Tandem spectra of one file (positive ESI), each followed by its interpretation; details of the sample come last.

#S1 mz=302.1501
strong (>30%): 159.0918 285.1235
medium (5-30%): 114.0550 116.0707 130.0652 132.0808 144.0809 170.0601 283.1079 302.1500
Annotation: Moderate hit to trp-pro, NC(Cc1c[nH]c2ccccc12)C(=O)N1CCCC1C(=O)O; C16H19N3O3 as [M+H]+. The formula is firmer than the structure. Compound class: Carboxylic acids and derivatives. Retention 141 s.

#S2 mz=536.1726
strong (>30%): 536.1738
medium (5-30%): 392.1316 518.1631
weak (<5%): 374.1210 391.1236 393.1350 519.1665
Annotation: Fragment formulas: 518.1631 C23H29NNaO11+, 392.1316 C17H23NNaO8+, 374.1210 C17H21NNaO7+. C23H31NNaO12+; most likely C23H31NO12 as [M+Na]+. No structure assigned. Class: Organooxygen compounds. Retention 109 s.
Ranked candidates for C23H31NO12 [M+Na]+: Methoxyhygromycin A, COC1C(O)C(O)C(NC(=O)C(C)=Cc2ccc(OC3OC(C(C)=O)C(O)C3O)c(O)c2)C(O)C1O 0.43; CC(=O)C1OC(Oc2ccc(CC(C)C(=O)NC3C(O)C(O)C4OCOC4C3O)cc2O)C(O)C1O (in silico) 0.04; none of these 0.53

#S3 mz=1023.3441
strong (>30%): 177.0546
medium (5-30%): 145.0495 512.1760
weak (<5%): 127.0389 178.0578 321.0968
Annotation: Composition C46H59N2O24+; not identified further. Class: Organooxygen compounds. Retention 125 s.
Ranked candidates for C23H29NO12 [2M+H]+: Hygromycin A, CC(=O)C1OC(Oc2ccc(C=C(C)C(=O)NC3C(O)C(O)C4OCOC4C3O)cc2O)C(O)C1O 0.30; CC(=O)C1OC(Oc2cc(C=C(C)C(=O)NC3C(O)C(O)C4OCOC4C3O)ccc2O)C(O)C1O 0.05; none of these 0.65

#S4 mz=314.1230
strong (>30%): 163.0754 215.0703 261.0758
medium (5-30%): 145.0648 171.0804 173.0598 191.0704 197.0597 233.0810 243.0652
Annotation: Composition C14H20NO7+; not identified further. Retention 86 s.

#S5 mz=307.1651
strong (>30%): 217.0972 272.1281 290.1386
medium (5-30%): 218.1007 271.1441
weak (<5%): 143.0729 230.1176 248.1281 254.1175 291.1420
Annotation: Composition C16H23N2O4+; not identified further. Class: Indoles and derivatives. Retention 112 s.

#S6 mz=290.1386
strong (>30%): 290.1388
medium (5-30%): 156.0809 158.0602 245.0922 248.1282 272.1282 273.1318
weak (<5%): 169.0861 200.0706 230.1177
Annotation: Best ion formula, uncertain: C16H20NO4+. Retention 113 s.

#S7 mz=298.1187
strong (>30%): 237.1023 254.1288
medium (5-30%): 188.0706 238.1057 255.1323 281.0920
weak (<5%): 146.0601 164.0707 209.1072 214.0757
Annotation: Composition C16H16N3O3+; not identified further. Retention 139 s.

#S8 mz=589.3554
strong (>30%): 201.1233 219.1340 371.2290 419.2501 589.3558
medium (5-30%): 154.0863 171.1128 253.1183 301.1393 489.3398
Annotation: Assigned ions: 489.3398 C22H45N6O6+, 419.2501 C18H35N4O7+, 219.1340 C9H19N2O4+, 201.1233 C9H17N2O3+, 171.1128 C8H15N2O2+, 154.0863 C8H12NO2+. C26H49N6O9+; most likely C26H48N6O9 as [M+H]+. No structure assigned. Class: Fatty Acyls. Retention 127 s.

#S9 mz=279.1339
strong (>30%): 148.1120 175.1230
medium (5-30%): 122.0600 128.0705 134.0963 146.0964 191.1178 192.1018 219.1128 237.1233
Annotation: Fragments: 175.1230 C11H15N2+, 148.1120 C10H14N+. C14H19N2O4+; most likely C14H18N2O4 as [M+H]+. No structure assigned. Retention 138 s.

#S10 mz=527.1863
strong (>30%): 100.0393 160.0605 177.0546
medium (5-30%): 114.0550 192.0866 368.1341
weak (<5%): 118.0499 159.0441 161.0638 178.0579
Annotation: Fragment formulas: 177.0546 C10H9O3+, 160.0605 C6H10NO4+, 100.0393 C4H6NO2+. C23H31N2O12+; most likely C23H30N2O12 as [M+H]+. No structure assigned. Class: Organooxygen compounds. Retention 121 s.
Ranked candidates for C23H30N2O12 [M+H]+: CC(=Cc1ccc(OC2OC(C(C)=NO)C(O)C2O)c(O)c1)C(=O)NC1C(O)C(O)C2OCOC2C1O 0.47; none of these 0.53

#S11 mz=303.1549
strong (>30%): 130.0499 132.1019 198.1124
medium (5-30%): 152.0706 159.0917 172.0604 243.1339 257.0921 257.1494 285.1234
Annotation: C13H23N2O6+; most likely C13H22N2O6 as [M+H]+. No structure assigned. Retention 136 s.
Ranked candidates for C13H22N2O6 [M+H]+: CC(=O)NC(CCC(=O)NC(CC(C)C)C(=O)O)C(=O)O (in silico) 0.09; CCC(C)C(NC(=O)CCC(NC(C)=O)C(=O)O)C(=O)O (in silico) 0.04; none of these 0.87

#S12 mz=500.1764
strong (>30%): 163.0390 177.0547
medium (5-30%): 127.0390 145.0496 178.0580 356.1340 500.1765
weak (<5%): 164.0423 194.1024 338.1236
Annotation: Fragment formulas: 177.0547 C10H9O3+, 163.0390 C9H7O3+. Best ion formula, uncertain: C22H30NO12+. Retention 62 s.

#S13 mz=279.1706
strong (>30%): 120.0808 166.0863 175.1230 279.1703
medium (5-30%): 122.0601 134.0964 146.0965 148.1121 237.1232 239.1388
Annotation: Main product ions: 237.1232 C12H17N2O3+, 175.1230 C11H15N2+, 166.0863 C9H12NO2+, 148.1121 C10H14N+, 122.0601 C7H8NO+, 120.0808 C8H10N+. C15H23N2O3+; most likely C15H22N2O3 as [M+H]+. No structure assigned. Class: Carboxylic acids and derivatives. Retention 141 s.

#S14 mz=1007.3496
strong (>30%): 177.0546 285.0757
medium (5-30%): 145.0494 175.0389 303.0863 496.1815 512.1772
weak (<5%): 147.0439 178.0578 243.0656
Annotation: Unassigned. Retention 131 s.

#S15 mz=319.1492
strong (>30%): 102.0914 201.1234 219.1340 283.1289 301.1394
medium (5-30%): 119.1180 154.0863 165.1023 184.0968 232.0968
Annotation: C13H23N2O7+; most likely C13H22N2O7 as [M+H]+. No structure assigned. Retention 101 s.
Ranked candidates for C13H22N2O7 [M+H]+: O=C(O)CCC(=O)NCCCCCN(O)C(=O)CCC(=O)O (in silico) 0.16; none of these 0.84

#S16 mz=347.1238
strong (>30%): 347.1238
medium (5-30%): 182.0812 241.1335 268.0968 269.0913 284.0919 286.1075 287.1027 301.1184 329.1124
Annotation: C17H19N2O6+; most likely C17H18N2O6 as [M+H]+. No structure assigned. Retention 139 s.
Ranked candidates for C17H18N2O6 [M+H]+: Miraxanthin V, O=C(O)C1=CC(=CC=NCCc2ccc(O)c(O)c2)CC(C(=O)O)N1 0.29; O=Cc1cc(CCC(=O)O)c(Cc2[nH]c(C=O)cc2CCC(=O)O)[nH]1 0.23; none of these 0.48

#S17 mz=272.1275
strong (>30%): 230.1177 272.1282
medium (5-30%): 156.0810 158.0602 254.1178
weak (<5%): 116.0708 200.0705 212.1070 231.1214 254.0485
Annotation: Composition C16H18NO3+; not identified further. Retention 113 s.

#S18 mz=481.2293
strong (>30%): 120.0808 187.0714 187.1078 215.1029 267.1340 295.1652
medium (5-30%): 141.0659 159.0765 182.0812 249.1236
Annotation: C22H33N4O8+; most likely C22H32N4O8 as [M+H]+. No structure assigned. Class: Polypeptides. Retention 130 s.

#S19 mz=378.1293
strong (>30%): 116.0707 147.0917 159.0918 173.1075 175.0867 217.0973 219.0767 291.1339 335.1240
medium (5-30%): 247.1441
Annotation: Composition C17H20N3O7+; not identified further. Another ion of the same compound would help confirm this. Retention 131 s.

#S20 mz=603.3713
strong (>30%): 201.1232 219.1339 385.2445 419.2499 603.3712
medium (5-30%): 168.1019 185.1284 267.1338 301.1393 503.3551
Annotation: C27H51N6O9+; most likely C27H50N6O9 as [M+H]+. No structure assigned. Retention 133 s.
Ranked candidates for C27H50N6O9 [M+H]+: NCCCCCNC(=O)CCC(=O)N(O)CCCCCNC(=O)CCC(=O)N(O)CCCCCNC(=O)CCC(=O)O (in silico) 0.12; none of these 0.88

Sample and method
Organism or sample type: Streptomyces sp.
Mass spectrometer: Q Exactive
Run details: medium: ISP-2 agar; time: 14 days; extract: methanol; method: C18 reversed phase, positive mode DDA, Q Exactive; material: culture extract
Study: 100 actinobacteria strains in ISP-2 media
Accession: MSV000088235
